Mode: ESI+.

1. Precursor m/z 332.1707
99.044, 5214 = C5H7O2+ | 109.065, 4004 = C7H9O+ | 123.080, 2519 | 125.060, 6323 = C7H9O2+ | 149.096, 2406 |
153.091, 2744 = C9H13O2+ | 167.107, 3105 = C10H15O2+ | 169.086, 7275 = C9H13O3+ | 173.096, 2629 = C12H13O+ | 183.102, 2876 = C10H15O3+ |
191.107, 4895 = C12H15O2+ | 193.122, 3008 = C12H17O2+ | 195.102, 2517 = C11H15O3+ | 209.117, 3152 = C12H17O3+ | 219.102, 4658 = C13H15O3+ |
237.112, 9999 = C13H17O4+ loss of C2H9NO3 | 247.133, 4624 | 255.123, 5610 = C13H19O5+ loss of C2H7NO2 | 265.143, 6757 | 279.159, 5107 |
297.133, 5009 = C15H21O6+ loss of H2O + NH3 | 297.170, 5532
Result: Ion C15H26NO7+, likely [M+NH4]+ of C15H22O7; structure open. Estimated probability 0.87. Elutes at 337 s.

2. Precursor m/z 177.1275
79.054, 693 = C6H7+ loss of C6H10O | 81.070, 593 = C6H9+ loss of C6H8O | 91.054, 1725 = C7H7+ loss of C5H10O | 93.070, 2849 = C7H9+ loss of C5H8O | 95.086, 710 = C7H11+ loss of C5H6O |
105.070, 1650 = C8H9+ loss of C4H8O | 107.086, 5380 = C8H11+ loss of C4H6O | 117.070, 1262 = C9H9+ loss of C3H8O | 119.049, 622 = C8H7O+ loss of C4H10 | 119.086, 9999 = C9H11+ loss of C3H6O |
121.065, 1826 = C8H9O+ loss of C4H8 | 121.101, 6103 | 131.086, 3078 = C10H11+ loss of C2H6O | 133.101, 916 | 135.080, 2697 |
135.117, 3025 = C10H15+ loss of C2H2O | 144.093, 846 | 149.096, 2109 | 149.133, 2934 = C11H17+ loss of CO | 159.081, 3003 |
159.117, 6562 = C12H15+ loss of H2O | 177.127, 8080 = C12H17O+ (precursor)
Result: Composition C12H17O+; not identified further. Estimated probability 1.00. Elutes at 410 s.

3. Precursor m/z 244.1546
81.070, 837 = C6H9+ | 85.065, 2080 = C5H9O+ | 99.044, 4001 = C5H7O2+ | 109.065, 4604 = C7H9O+ | 111.080, 3796 = C7H11O+ |
121.101, 492 | 127.075, 9999 = C7H11O2+ | 137.060, 5439 | 155.070, 6401 = C8H11O3+ loss of C4H11NO | 163.112, 659 = C11H15O+ loss of CH7NO3 |
167.107, 2724 = C10H15O2+ loss of C2H7NO2 | 170.154, 668 = C10H20NO+ loss of C2H2O3 | 173.081, 595 = C8H13O4+ loss of C4H9N | 181.122, 835 = C11H17O2+ loss of CH5NO2 | 183.102, 420 = C10H15O3+ loss of C2H7NO |
184.105, 1683 | 191.107, 726 = C12H15O2+ loss of 2 H2O + NH3 | 209.117, 2578 = C12H17O3+ loss of H2O + NH3 | 227.128, 4331 = C12H19O4+ loss of NH3
Result: Ion C12H22NO4+, likely [M+NH4]+ of C12H18O4; structure open. Estimated probability 0.98. Elutes at 341 s.

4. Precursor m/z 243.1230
95.085, 755 = C7H11+ | 99.044, 682 = C5H7O2+ | 101.060, 660 = C5H9O2+ | 109.065, 504 = C7H9O+ | 111.080, 978 = C7H11O+ |
119.085, 447 = C9H11+ | 123.080, 1277 | 127.075, 433 = C7H11O2+ | 137.096, 635 = C9H13O+ | 139.075, 731 = C8H11O2+ |
147.080, 486 = C10H11O+ loss of C2H8O4 | 151.075, 2021 = C9H11O2+ loss of C3H8O3 | 155.107, 471 = C9H15O2+ loss of C3H4O3 | 165.091, 1445 = C10H13O2+ loss of C2H6O3 | 167.070, 521 = C9H11O3+ loss of C3H8O2 |
179.143, 537 | 183.101, 9999 = C10H15O3+ loss of C2H4O2 | 193.086, 1933 = C11H13O3+ loss of CH6O2 | 197.117, 446 = C11H17O3+ loss of CH2O2 | 207.138, 1063 |
225.113, 920 = C12H17O4+ loss of H2O | 225.148, 1225
Result: Ion C12H19O5+, likely [M+H]+ of C12H18O5; structure open. Estimated probability 0.82. Elutes at 353 s.

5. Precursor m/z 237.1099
109.065, 630 = C7H9O+ | 121.101, 1003 | 123.080, 9999 | 133.101, 705 | 137.096, 639 = C9H13O+ |
151.112, 530 = C10H15O+ loss of CH3NaO3 | 159.117, 927 | 161.096, 1021 = C11H13O+ loss of H5NaO3 | 161.132, 410 | 173.132, 474 |
177.091, 458 = C11H13O2+ loss of H5NaO2 | 177.127, 412 | 179.070, 793 | 179.106, 584 = C11H15O2+ loss of H3NaO2 | 181.086, 420 = C10H13O3+ loss of CH5NaO |
219.102, 562 | 219.138, 800 | 237.112, 952 = C11H18NaO4+ (precursor)
Result: Ion C11H18NaO4+, likely [M+Na]+ of C11H18O4; structure open. Another ion of the same compound would help confirm this. Estimated probability 0.92. Elutes at 399 s.

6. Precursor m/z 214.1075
81.070, 1402 = C6H9+ | 82.041, 3877 | 83.049, 2289 = C5H7O+ | 93.070, 425 = C7H9+ | 95.085, 573 = C7H11+ |
99.044, 987 = C5H7O2+ | 100.052, 496 | 107.086, 545 = C8H11+ | 109.065, 1222 = C7H9O+ | 110.036, 3940 = C6H6O2+• |
111.044, 3972 = C6H7O2+ | 121.065, 2505 = C8H9O+ loss of C2H7NO3 | 121.101, 9999 | 123.117, 1800 = C9H15+ loss of CHNO4 | 127.039, 806 = C6H7O3+ loss of C4H9NO |
128.047, 7157 | 139.112, 667 = C9H15O+ loss of CHNO3 | 149.096, 5888 | 165.091, 907 | 167.107, 1423
Result: Composition C10H16NO4+; not identified further. Estimated probability 0.99. Elutes at 381 s.

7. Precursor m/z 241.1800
81.070, 2392 = C6H9+ | 85.065, 2363 = C5H9O+ | 93.070, 2634 = C7H9+ | 95.086, 2766 = C7H11+ | 99.044, 3662 = C5H7O2+ |
99.080, 2293 = C6H11O+ | 107.086, 2778 = C8H11+ | 109.065, 2280 = C7H9O+ | 119.086, 2284 = C9H11+ | 121.101, 3654 |
123.080, 6284 | 123.117, 9999 = C9H15+ | 125.096, 2470 = C8H13O+ | 135.080, 2531 | 141.127, 3286 = C9H17O+ |
145.101, 3015 = C11H13+ loss of C3H12O3 | 147.117, 2868 = C11H15+ loss of C3H10O3 | 163.112, 3869 = C11H15O+ loss of C3H10O2 | 165.127, 4079 = C11H17O+ loss of C3H8O2 | 181.086, 2500 |
223.134, 2439 | 223.169, 4179 = C14H23O2+ loss of H2O
Result: Composition C14H25O3+; not identified further. Estimated probability 0.98. Elutes at 362 s.

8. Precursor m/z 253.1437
99.044, 1867 = C5H7O2+ | 107.086, 1546 = C8H11+ | 109.065, 1987 = C7H9O+ | 111.080, 1308 = C7H11O+ | 113.060, 9999 = C6H9O2+ |
119.085, 1160 = C9H11+ | 123.080, 3681 | 125.060, 1848 = C7H9O2+ | 125.096, 1511 | 133.101, 1276 |
135.080, 1629 | 137.096, 1505 = C9H13O+ | 149.096, 1651 | 161.096, 1088 = C11H13O+ loss of C3H8O3 | 175.112, 1892 = C12H15O+ loss of C2H6O3 |
177.091, 1176 = C11H13O2+ loss of C3H8O2 | 189.127, 2251 = C13H17O+ loss of CH2O2 + H2O | 193.122, 1483 = C12H17O2+ loss of C2H4O2 | 195.101, 1237 = C11H15O3+ loss of C3H6O | 217.122, 1588 = C14H17O2+ loss of 2 H2O |
235.133, 3288 = C14H19O3+ loss of H2O | 253.143, 3081 = C14H21O4+ (precursor)
Result: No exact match. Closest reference: artemisinin, CC1CCC2C(C)C(=O)OC3OC4(C)CCC1C32OO4 ([M+H-H2O]+ 265.1434), shifted by -12.0000 (-C). Ion formula C14H21O4+. Treat the relationship as a lead only. Elutes at 368 s.

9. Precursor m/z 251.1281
81.070, 1770 = C6H9+ | 85.065, 2798 = C5H9O+ | 93.070, 9999 = C7H9+ | 95.085, 1355 = C7H11+ | 99.044, 2007 = C5H7O2+ |
105.070, 2452 = C8H9+ | 107.085, 2248 = C8H11+ | 109.065, 2292 = C7H9O+ | 111.080, 1705 = C7H11O+ | 123.080, 3913 |
125.096, 1561 = C8H13O+ | 133.101, 8725 | 135.080, 1489 | 147.117, 1246 = C11H15+ | 149.096, 1330 |
151.112, 5283 = C10H15O+ | 157.101, 1459 = C12H13+ loss of C2H6O4 | 169.122, 2304 = C10H17O2+ loss of C4H2O2 | 175.112, 2593 = C12H15O+ loss of C2H4O3 | 191.107, 2261 = C12H15O2+ loss of C2H4O2 |
233.153, 2104 | 251.126, 2727 = C14H19O4+ (precursor)
Result: Composition C14H19O4+; not identified further. Estimated probability 0.99. Elutes at 371 s.

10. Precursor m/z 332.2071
99.044, 1188 = C5H7O2+ | 139.075, 414 = C8H11O2+ | 187.112, 461 = C13H15O+ | 205.122, 795 = C13H17O2+ | 223.133, 3486 = C13H19O3+ |
229.123, 520 = C15H17O2+ | 247.133, 1797 = C15H19O3+ loss of CH11NO3 | 265.143, 9999 = C15H21O4+ loss of CH9NO2 | 283.154, 2077 = C15H23O5+ loss of CH7NO | 297.169, 401 = C16H25O5+ loss of H2O + NH3
Result: Composition C16H30NO6+; not identified further. Estimated probability 1.00. Elutes at 379 s.

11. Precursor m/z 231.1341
81.070, 643 = C6H9+ | 82.041, 1340 | 83.049, 1181 = C5H7O+ | 109.065, 464 = C7H9O+ | 110.036, 2170 = C6H6O2+• |
111.044, 2529 = C6H7O2+ | 121.065, 936 = C8H9O+ | 121.101, 8774 | 123.117, 2329 = C9H15+ | 127.039, 752 = C6H7O3+ |
128.047, 9999 | 129.054, 856 = C6H9O3+ | 139.112, 689 = C9H15O+ loss of CH4N2O3 | 149.096, 4536 | 165.091, 1223 |
166.099, 1728 | 167.106, 7050 | 183.101, 942 | 196.096, 427 = C10H14NO3+ loss of H2O + NH3 | 214.107, 2749 = C10H16NO4+ loss of NH3
Result: Ion C10H19N2O4+, likely [M+NH4]+ of C10H15NO4; structure open. Estimated probability 0.95. Elutes at 380 s.

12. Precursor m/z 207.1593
83.086, 554 = C6H11+ | 89.060, 9999 = C4H9O2+ (*CCOCCO) | 101.096, 1310 = C6H13O+ (*CCOCCCC) | 105.070, 498 = C8H9+ | 109.065, 684 = C7H9O+ loss of C3H14O3 |
119.086, 650 = C9H11+ loss of CH12O4 | 123.080, 449 | 133.086, 1315 | 133.101, 679 | 147.080, 769 |
147.117, 488 | 149.096, 890 | 151.097, 862 = C6H15O4+ (*OCCOCCOCCO) | 161.096, 675 | 165.091, 673 |
189.091, 430
Result: Best structure, with high confidence: Triethylene glycol monobutyl ether, CCCCOCCOCCOCCO (C10H22O4, [M+H]+). Estimated probability 0.92. Elutes at 321 s.
Possible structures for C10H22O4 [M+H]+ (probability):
- Triethylene glycol monobutyl ether, CCCCOCCOCCOCCO: 0.92
- other: 0.08

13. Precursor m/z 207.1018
121.065, 533 = C8H9O+ loss of C4H6O2 | 123.080, 518 | 147.080, 524 = C10H11O+ loss of C2H4O2 | 149.060, 9999 = C9H9O2+ loss of C3H6O | 149.096, 479 |
164.083, 492 | 165.091, 1606 = C10H13O2+ loss of C2H2O | 207.101, 1448 = C12H15O3+ (precursor)
Result: Composition C12H15O3+; not identified further. Estimated probability 1.00. Elutes at 397 s.

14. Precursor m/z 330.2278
95.086, 2298 = C7H11+ | 99.044, 5336 = C5H7O2+ | 107.086, 1938 = C8H11+ | 109.065, 7948 = C7H9O+ | 123.080, 2546 |
125.096, 5336 = C8H13O+ | 127.075, 4157 = C7H11O2+ | 135.080, 2383 | 141.091, 2243 = C8H13O2+ | 149.096, 2226 |
159.117, 2308 = C12H15+ | 167.107, 9999 = C10H15O2+ | 177.127, 1813 = C12H17O+ | 183.102, 1949 = C10H15O3+ | 201.127, 2527 = C14H17O+ |
219.138, 2174 = C14H19O2+ | 237.148, 1841 = C14H21O3+ loss of C3H11NO2 | 259.169, 3108 = C17H23O2+ loss of H9NO3 | 267.159, 2314 = C15H23O4+ loss of C2H9NO | 277.180, 4216 = C17H25O3+ loss of 2 H2O + NH3 |
295.154, 1909 | 295.190, 5234 = C17H27O4+ loss of H2O + NH3
Result: Ion C17H32NO5+, likely [M+NH4]+ of C17H28O5; structure open. Estimated probability 0.98. Elutes at 323 s.

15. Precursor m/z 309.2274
81.070, 861 = C6H9+ | 93.070, 768 = C7H9+ | 95.049, 785 = C6H7O+ | 99.044, 1601 = C5H7O2+ | 99.080, 791 = C6H11O+ |
107.086, 740 = C8H11+ | 109.065, 1360 = C7H9O+ | 117.091, 9999 = C6H13O2+ | 119.086, 1003 = C9H11+ | 123.080, 996 |
135.080, 923 | 145.101, 754 = C11H13+ | 151.075, 795 = C9H11O2+ | 159.117, 756 = C12H15+ | 161.096, 757 = C11H13O+ |
165.091, 724 = C10H13O2+ | 175.133, 1579 = C9H19O3+ | 203.106, 715 | 245.154, 804 | 249.111, 829 |
273.149, 1025 | 291.159, 1839
Result: Ion C15H33O6+, likely [M+H]+ of C15H32O6; structure open. Estimated probability 0.98. Elutes at 331 s.

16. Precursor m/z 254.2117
101.060, 9999 = C5H9O2+ | 116.071, 413 = C5H10NO2+ | 118.086, 8476 = C5H12NO2+ | 130.086, 972 = C6H12NO2+ | 184.133, 1216 = C10H18NO2+ loss of C5H10 |
186.149, 5234 = C10H20NO2+ loss of C5H8 | 254.212, 8202 = C15H28NO2+ (precursor)
Result: Composition C15H28NO2+; not identified further. Estimated probability 1.00. Elutes at 355 s.

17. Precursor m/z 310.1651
85.029, 1317 = C4H5O2+ | 86.096, 451 = C5H12N+ | 93.070, 576 = C7H9+ | 99.044, 643 = C5H7O2+ | 107.086, 417 = C8H11+ |
109.065, 1564 = C7H9O+ | 121.101, 796 | 123.080, 433 | 131.086, 1717 = C10H11+ | 144.065, 483 = C6H10NO3+ |
148.112, 9999 = C10H14N+ | 149.096, 7626 | 166.123, 4956 = C10H16NO+ | 210.076, 403 = C10H12NO4+ | 232.134, 484 = C14H18NO2+ loss of C2H6O3 |
250.145, 424 = C14H20NO3+ loss of C2H4O2 | 257.132, 570 | 278.140, 666 = C15H20NO4+ loss of CH4O | 292.155, 1053 = C16H22NO4+ loss of H2O | 293.138, 456 = C16H21O5+ loss of NH3 |
310.167, 3259 = C16H24NO5+ (precursor)
Result: Composition C16H24NO5+; not identified further. Estimated probability 0.99. Elutes at 392 s.

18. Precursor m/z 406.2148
91.054, 1083 = C7H7+ | 93.070, 480 = C7H9+ | 95.086, 376 = C7H11+ | 113.015, 626 = C6H6Cl+ | 119.086, 1680 = C9H11+ |
127.031, 396 = C7H8Cl+ | 136.112, 585 = C9H14N+ | 188.143, 480 = C13H18N+ | 216.138, 953 = C14H18NO+ | 234.149, 405 = C14H20NO2+ |
306.126, 404 = C17H21ClNO2+ | 388.204, 8149 = C23H31ClNO2+ loss of H2O | 406.215, 9999 = C23H33ClNO3+ (precursor)
Result: Ion C23H33ClNO3+, likely [M+H]+ of C23H32ClNO3; structure open. Estimated probability 0.91. Elutes at 338 s.
Possible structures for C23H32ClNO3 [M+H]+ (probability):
- halichlorine, CC1C=CC(O)C=C(Cl)CCOC(=O)C2=CCC3CCCC4(CCCC14)N3C2: 0.19
- other: 0.81

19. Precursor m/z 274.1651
123.080, 433 | 147.080, 799 = C10H11O+ | 161.096, 1371 = C11H13O+ | 165.091, 806 = C10H13O2+ | 179.107, 2491 = C11H15O2+ loss of C2H9NO3 |
189.091, 997 = C12H13O2+ loss of CH11NO3 | 197.117, 1704 = C11H17O3+ loss of C2H7NO2 | 207.101, 9999 = C12H15O3+ loss of CH9NO2 | 225.112, 586 = C12H17O4+ loss of CH7NO | 239.128, 3449 = C13H19O4+ loss of H2O + NH3 |
257.138, 3947 = C13H21O5+ loss of NH3
Result: Ion C13H24NO5+, likely [M+NH4]+ of C13H20O5; structure open. Estimated probability 1.00. Elutes at 385 s.

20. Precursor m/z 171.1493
83.086, 1356 = C6H11+ loss of C3H8N2O | 89.071, 7480 = C3H9N2O+ loss of C6H10 | 111.080, 705 = C7H11O+ loss of C2H8N2 | 171.149, 9999 = C9H19N2O+ (precursor)
Result: Ion C9H19N2O+, likely [M+H]+ of C9H18N2O; structure open. Estimated probability 0.95. Elutes at 337 s.
Possible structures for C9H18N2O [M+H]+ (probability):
- 3-Cyclohexyl-1,1-dimethylurea, CN(C)C(=O)NC1CCCCC1: 0.10
- other: 0.90

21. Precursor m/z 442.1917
388.204, 1640 | 424.181, 9999 = C17H30NO11+ loss of H2O | 442.192, 1327 = C17H32NO12+ (precursor)
Result: Formula only (level 4): C17H31NO12, [M+H]+. Elutes at 397 s.

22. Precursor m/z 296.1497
85.029, 926 = C4H5O2+ | 93.070, 612 = C7H9+ | 95.086, 680 = C7H11+ | 100.076, 1238 = C5H10NO+ | 101.060, 2214 = C5H9O2+ |
109.065, 1628 = C7H9O+ | 119.085, 620 = C9H11+ | 121.065, 638 = C8H9O+ | 121.101, 731 | 123.080, 1824 |
131.086, 1894 = C10H11+ | 137.096, 1187 = C9H13O+ | 147.080, 628 = C10H11O+ | 148.112, 8925 = C10H14N+ | 149.096, 9999 |
166.122, 3278 = C10H16NO+ | 183.102, 713 = C10H15O3+ | 197.117, 2602 = C11H17O3+ loss of C4H5NO2 | 232.133, 4421 = C14H18NO2+ loss of CH2O2 + H2O | 250.144, 4130 = C14H20NO3+ loss of CH2O2 |
278.139, 1255 = C15H20NO4+ loss of H2O | 296.152, 2649 = C15H22NO5+ (precursor)
Result: Composition C15H22NO5+; not identified further. Estimated probability 0.99. Elutes at 320 s.

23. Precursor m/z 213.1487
83.086, 893 | 85.065, 792 | 93.070, 991 = C7H9+ | 95.085, 632 = C7H11+ | 107.085, 1498 = C8H11+ |
109.101, 2837 = C8H13+ | 111.080, 2129 = C7H11O+ | 119.085, 1809 = C9H11+ loss of C3H10O3 | 121.101, 6171 | 135.080, 488 |
135.117, 1440 = C10H15+ loss of C2H6O3 | 137.096, 9999 = C9H13O+ loss of C3H8O2 | 139.075, 913 = C8H11O2+ loss of C4H10O | 149.132, 4387 = C11H17+ loss of CH2O2 + H2O | 153.127, 803 = C10H17O+ loss of C2H4O2 |
155.106, 468 | 159.117, 871 = C12H15+ loss of 3 H2O | 177.127, 4072 = C12H17O+ loss of 2 H2O | 181.086, 486 | 195.138, 4689 = C12H19O2+ loss of H2O
Result: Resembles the [M+H]+ spectrum of Loliolide (CC1(C)CC(O)CC2(C)OC(=O)C=C12, m/z 197.1172); the precursor differs by +CH4. That gives C12H20O3 ([M+H]+). The formula is firmer than the structure. Elutes at 406 s.

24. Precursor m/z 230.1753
107.085, 465 = C8H11+ | 109.101, 903 = C8H13+ | 111.080, 793 = C7H11O+ | 119.085, 941 = C9H11+ | 121.101, 3388 |
135.117, 713 = C10H15+ loss of C2H9NO3 | 137.096, 4511 = C9H13O+ loss of C3H11NO2 | 149.132, 2678 = C11H17+ loss of CH7NO3 | 153.127, 490 = C10H17O+ loss of C2H7NO2 | 159.117, 510 = C12H15+ loss of H9NO3 |
177.127, 4292 = C12H17O+ loss of 2 H2O + NH3 | 195.138, 9999 = C12H19O2+ loss of H2O + NH3 | 213.148, 1058 = C12H21O3+ loss of NH3
Result: Ion C12H24NO3+, likely [M+NH4]+ of C12H20O3; structure open. Estimated probability 0.97. Elutes at 405 s.

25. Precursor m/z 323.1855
85.065, 1538 = C5H9O+ | 93.070, 1575 = C7H9+ | 95.049, 2045 = C6H7O+ | 95.086, 1896 = C7H11+ | 99.044, 2840 = C5H7O2+ |
107.086, 1660 = C8H11+ | 109.065, 2553 = C7H9O+ | 111.080, 5412 = C7H11O+ | 119.085, 1500 = C9H11+ | 123.080, 2279 |
125.096, 2158 = C8H13O+ | 135.080, 2104 | 145.101, 1406 = C11H13+ | 149.096, 1713 | 159.117, 1574 = C12H15+ |
161.096, 1383 = C11H13O+ | 175.112, 1493 = C12H15O+ | 177.091, 1378 = C11H13O2+ | 287.164, 2104 = C18H23O3+ loss of 2 H2O | 305.139, 2104 |
305.174, 3048 = C18H25O4+ loss of H2O | 323.184, 9999 = C18H27O5+ (precursor)
Result: Composition C18H27O5+; not identified further. Estimated probability 0.98. Elutes at 335 s.

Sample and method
Source given for the study: environmental samples
Acquired on: Q Exactive
Preparation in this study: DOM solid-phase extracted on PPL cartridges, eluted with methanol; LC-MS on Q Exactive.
This injection: extract: PPL solid-phase extraction, methanol; setting: water depth 2 m; material: seawater dissolved organic matter (PPL extract)
Study: DOM - Patagonia Fjord
MassIVE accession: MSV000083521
